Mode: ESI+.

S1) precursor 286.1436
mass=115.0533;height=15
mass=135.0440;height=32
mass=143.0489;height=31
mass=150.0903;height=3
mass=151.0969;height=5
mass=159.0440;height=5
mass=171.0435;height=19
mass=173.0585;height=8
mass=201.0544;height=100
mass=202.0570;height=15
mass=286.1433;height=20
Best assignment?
Neutral formula C17H19NO3 ([M+H]+); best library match Piperine, SMILES C1CCN(C(=O)C=CC=Cc2ccc3c(c2)OCO3)CC1. Isomers are not excluded. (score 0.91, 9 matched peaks). Retention 6.0 min.

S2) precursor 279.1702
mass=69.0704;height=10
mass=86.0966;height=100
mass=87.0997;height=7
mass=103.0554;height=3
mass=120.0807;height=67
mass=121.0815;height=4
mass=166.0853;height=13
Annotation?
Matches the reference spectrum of H-Leu-Phe-OH. Formula C15H22N2O3, ion [M+H]+, structure CC(C)CC(N)C(=O)NC(Cc1ccccc1)C(=O)O. A positional isomer or stereoisomer could give the same spectrum. Retention 3.3 min.

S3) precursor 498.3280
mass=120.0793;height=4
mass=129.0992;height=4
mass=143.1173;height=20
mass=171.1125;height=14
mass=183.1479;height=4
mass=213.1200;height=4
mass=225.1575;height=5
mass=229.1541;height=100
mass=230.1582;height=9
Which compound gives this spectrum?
Ion formula C24H44N5O6+; adduct and structure open. Estimated probability 0.92. Retention 4.2 min.

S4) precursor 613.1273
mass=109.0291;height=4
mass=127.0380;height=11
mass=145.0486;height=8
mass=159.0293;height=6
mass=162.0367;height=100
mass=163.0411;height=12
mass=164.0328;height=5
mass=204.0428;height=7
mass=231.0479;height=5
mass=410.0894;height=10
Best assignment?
Unknown. Retention 3.5 min.

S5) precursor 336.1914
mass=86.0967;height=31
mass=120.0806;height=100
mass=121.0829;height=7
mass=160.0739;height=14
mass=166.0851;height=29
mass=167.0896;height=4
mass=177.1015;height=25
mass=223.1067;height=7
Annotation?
Fragments: 166.0851 C9H12NO2+, 120.0806 C8H10N+, 86.0967 C5H12N+. C17H26N3O4+; most likely C17H25N3O4 as [M+H]+. No structure assigned. Estimated probability 0.94. Retention 3.6 min.
Chance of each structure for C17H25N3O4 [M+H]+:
Gly-Phe-Leu, CC(C)CC(NC(=O)C(Cc1ccccc1)NC(=O)CN)C(=O)O (20%)
Gly-Phe-Ile, CCC(C)C(NC(=O)C(Cc1ccccc1)NC(=O)CN)C(=O)O (6%)
Phe-Gly-Leu, CC(C)CC(NC(=O)CNC(=O)C(N)Cc1ccccc1)C(=O)O (3%)
not listed (71%)

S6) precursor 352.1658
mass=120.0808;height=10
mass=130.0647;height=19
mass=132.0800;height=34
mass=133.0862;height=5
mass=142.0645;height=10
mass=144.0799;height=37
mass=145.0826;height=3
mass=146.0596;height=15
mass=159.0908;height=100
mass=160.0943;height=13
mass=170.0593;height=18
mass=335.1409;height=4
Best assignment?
Diagnostic: 159.0908 tryptophan immonium. [M+H]+ of Trp-Phe (C20H21N3O3); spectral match. N(C(=O)C(N)Cc1c[nH]c2ccccc12)C(Cc1ccccc1)C(=O)O Isomers are not excluded. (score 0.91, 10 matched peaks). Retention 4.0 min.

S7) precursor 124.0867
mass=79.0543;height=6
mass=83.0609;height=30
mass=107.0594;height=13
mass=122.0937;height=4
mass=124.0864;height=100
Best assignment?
Fragments: 107.0594 C6H7N2+, 83.0609 C4H7N2+. Ion formula C6H10N3+; adduct and structure open. Estimated probability 1.00. Retention 13.2 min.

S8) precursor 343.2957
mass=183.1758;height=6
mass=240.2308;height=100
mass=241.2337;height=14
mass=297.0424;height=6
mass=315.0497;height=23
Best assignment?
Ion formula C19H39N2O3+; adduct and structure open. Estimated probability 1.00. Retention 5.7 min.

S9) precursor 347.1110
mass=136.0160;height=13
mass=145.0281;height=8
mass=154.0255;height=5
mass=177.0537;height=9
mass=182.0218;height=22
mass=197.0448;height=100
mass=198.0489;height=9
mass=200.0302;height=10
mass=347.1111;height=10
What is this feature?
Main product ions: 197.0448 C9H9O5+, 177.0537 C10H9O3+, 145.0281 C9H5O2+. C18H19O7+; most likely C18H18O7 as [M+H]+. No structure assigned. Class: Flavonoids. Estimated probability 1.00. Retention 5.4 min.
Chance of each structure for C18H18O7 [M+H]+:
COc1cc(C2CC(=O)c3c(cc(OC)c(OC)c3O)O2)ccc1O (in silico) (13%)
3',5-Dihydroxy-4',6,7-trimethoxyflavanone, COc1ccc(C2CC(=O)c3c(cc(OC)c(OC)c3O)O2)cc1O (7%)
Agestricin D, COc1cc(C2CC(=O)c3c(cc(OC)c(O)c3OC)O2)ccc1O (5%)
not listed (75%)

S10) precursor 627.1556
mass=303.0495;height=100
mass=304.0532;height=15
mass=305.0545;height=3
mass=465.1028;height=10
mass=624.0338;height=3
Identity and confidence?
Ion formula C27H31O17+; adduct and structure open. Estimated probability 0.99. Retention 3.5 min.
Chance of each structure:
Delphinidin 3,5-diglucoside, OCC1OC(Oc2cc3c(OC4OC(CO)C(O)C(O)C4O)cc(O)cc3[o+]c2-c2cc(O)c(O)c(O)c2)C(O)C(O)C1O as [M]+ (18%)
q-Gal-glu, O=c1c(OC2OC(CO)C(O)C(O)C2O)c(-c2ccc(O)c(O)c2)oc2cc(OC3OC(CO)C(O)C(O)C3O)cc(O)c12 as [M+H]+ (8%)
not listed (74%)

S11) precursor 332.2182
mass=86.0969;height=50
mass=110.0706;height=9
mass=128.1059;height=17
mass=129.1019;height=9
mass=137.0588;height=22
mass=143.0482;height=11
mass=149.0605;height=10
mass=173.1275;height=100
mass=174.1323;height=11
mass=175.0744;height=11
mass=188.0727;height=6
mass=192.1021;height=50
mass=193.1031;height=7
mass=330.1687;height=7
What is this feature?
Main product ions: 173.1275 C8H17N2O2+, 137.0588 C8H9O2+, 86.0969 C5H12N+. C15H30N3O5+; most likely C15H29N3O5 as [M+H]+. No structure assigned. Estimated probability 0.96. Retention 3.4 min.

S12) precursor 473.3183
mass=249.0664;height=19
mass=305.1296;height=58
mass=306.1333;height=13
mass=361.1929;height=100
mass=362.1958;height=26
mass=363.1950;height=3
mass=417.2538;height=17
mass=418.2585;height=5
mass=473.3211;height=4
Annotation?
C29H46O3P+; most likely C29H45O3P as [M+H]+. No structure assigned. Estimated probability 0.94. Retention 9.8 min.
Chance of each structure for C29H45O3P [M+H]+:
CC(C)(C)c1ccc(OP(C)(=O)Oc2ccc(C(C)(C)C)cc2C(C)(C)C)c(C(C)(C)C)c1 (25%)
bis(2,4-ditert-butylphenyl) methyl phosphite, COP(Oc1ccc(C(C)(C)C)cc1C(C)(C)C)Oc1ccc(C(C)(C)C)cc1C(C)(C)C (14%)
Cc1cc(C(C)(C)C)c(OP(O)Oc2ccc(C(C)(C)C)cc2C(C)(C)C)c(C(C)(C)C)c1 (11%)
not listed (50%)

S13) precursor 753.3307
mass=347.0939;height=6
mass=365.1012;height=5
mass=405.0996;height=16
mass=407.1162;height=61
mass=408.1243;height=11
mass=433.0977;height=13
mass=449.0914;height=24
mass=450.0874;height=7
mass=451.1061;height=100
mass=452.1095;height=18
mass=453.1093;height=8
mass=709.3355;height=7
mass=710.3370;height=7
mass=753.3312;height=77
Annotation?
Peaks explained: 433.0977 C17H21O13+, 405.0996 C14H22NaO12+. C35H54NaO16+; most likely C35H54O16 as [M+Na]+. No structure assigned. Estimated probability 0.91. Retention 5.9 min.

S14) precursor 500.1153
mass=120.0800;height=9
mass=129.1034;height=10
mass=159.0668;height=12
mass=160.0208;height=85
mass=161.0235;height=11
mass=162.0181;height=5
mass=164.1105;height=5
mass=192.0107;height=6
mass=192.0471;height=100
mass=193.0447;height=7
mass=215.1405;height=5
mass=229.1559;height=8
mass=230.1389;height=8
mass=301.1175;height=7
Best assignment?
Unassigned. Retention 3.7 min.

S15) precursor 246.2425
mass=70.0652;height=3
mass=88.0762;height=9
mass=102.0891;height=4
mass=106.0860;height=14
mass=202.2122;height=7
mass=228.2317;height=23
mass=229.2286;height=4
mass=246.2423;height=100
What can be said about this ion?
Ion formula C14H32NO2+; adduct and structure open. Estimated probability 1.00. Retention 5.1 min.

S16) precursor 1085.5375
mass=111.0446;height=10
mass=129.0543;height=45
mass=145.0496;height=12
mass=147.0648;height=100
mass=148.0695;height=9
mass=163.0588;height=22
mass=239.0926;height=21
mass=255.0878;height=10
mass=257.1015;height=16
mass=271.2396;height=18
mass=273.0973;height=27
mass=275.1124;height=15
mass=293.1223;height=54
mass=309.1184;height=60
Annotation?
C50H84O25, seen as [M+H]+. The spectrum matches Capsianoside ii, C1(CO)OC(OC(C)(C=C)CCC=C(C)CCC=C(C)CCC=C(C)COC2OC(C)C(O)C(OC3OC(COC4OC(C)C(O)C(O)C4O)C(O)C(O)C3O)C2O)C(OC2OC(CO)C(O)C(O)C2O)C(O)C1O (MSI level 2). No standard was run, so an isomer is possible. Retention 5.1 min.

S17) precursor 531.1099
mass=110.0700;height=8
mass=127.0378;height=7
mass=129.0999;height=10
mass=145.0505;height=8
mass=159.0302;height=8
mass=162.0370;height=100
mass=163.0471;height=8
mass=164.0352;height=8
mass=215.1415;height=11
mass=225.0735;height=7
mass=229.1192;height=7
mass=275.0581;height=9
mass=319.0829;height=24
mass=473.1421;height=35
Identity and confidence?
No confident match or formula. Retention 3.6 min.

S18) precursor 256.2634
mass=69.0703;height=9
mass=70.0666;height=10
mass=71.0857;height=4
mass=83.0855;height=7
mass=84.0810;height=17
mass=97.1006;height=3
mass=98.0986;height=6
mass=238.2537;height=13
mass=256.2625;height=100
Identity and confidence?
C16H34NO+; most likely C16H33NO as [M+H]+. No structure assigned. Estimated probability 0.98. Retention 9.2 min.

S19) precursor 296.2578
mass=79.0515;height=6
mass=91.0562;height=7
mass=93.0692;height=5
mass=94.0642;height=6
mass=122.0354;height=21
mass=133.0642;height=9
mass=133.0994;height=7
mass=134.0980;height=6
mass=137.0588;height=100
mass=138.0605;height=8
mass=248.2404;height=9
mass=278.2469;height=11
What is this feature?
Assigned ions: 278.2469 C18H32NO+, 137.0588 C8H9O2+, 133.0642 C9H9O+. Ion formula C18H34NO2+; adduct and structure open. Class: Phenols. Estimated probability 0.91. Retention 6.0 min.
Chance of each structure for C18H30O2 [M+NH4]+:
2-methoxy-4-undecylphenol, CCCCCCCCCCCc1ccc(O)c(OC)c1 (13%)
not listed (87%)

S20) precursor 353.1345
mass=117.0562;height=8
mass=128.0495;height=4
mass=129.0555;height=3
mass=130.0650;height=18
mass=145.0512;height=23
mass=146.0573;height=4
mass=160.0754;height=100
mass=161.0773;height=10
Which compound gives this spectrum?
Ion formula C16H21N2O7+; adduct and structure open. Another ion of the same compound would help confirm this. Estimated probability 0.96. Retention 4.3 min.

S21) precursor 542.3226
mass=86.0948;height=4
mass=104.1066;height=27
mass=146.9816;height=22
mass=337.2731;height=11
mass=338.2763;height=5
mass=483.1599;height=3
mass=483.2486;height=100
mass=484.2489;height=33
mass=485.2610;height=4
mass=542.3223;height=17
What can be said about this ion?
C26H50NNaO7P+; most likely C26H50NO7P as [M+Na]+. No structure assigned. Estimated probability 0.99. Retention 6.8 min.

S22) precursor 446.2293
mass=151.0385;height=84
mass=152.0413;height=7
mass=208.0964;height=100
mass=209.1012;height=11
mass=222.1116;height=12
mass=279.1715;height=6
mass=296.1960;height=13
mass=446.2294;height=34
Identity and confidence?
C23H32N3O6+; most likely C23H31N3O6 as [M+H]+. No structure assigned. Estimated probability 0.96. Retention 3.4 min.
Chance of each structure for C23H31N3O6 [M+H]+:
COc1cc(C(=O)NCCCCNCCCNC(=O)c2ccc(O)c(OC)c2)ccc1O (in silico) (14%)
O=C(Cc1ccc(O)c(O)c1)NCCCCNCCCNC(=O)Cc1ccc(O)c(O)c1 (11%)
COc1cccc(C(=O)NCCCCNCCCNC(=O)c2cccc(OC)c2O)c1O (in silico) (4%)
not listed (71%)

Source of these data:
Source given for the study: food fermentation metagenome
Mass spectrometer: maXis
Preparation in this study: Standard ethanol extraction; C18 reversed-phase UHPLC, Bruker maXis Impact, positive polarity data-dependent LC-MS/MS.
Food description: spicy pickled vegetables, jicama
Method: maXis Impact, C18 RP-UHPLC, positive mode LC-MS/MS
Extract: ethanol
Material: Vegetables_pickled
Study: GFOP - Food - Plate4 fermented
MassIVE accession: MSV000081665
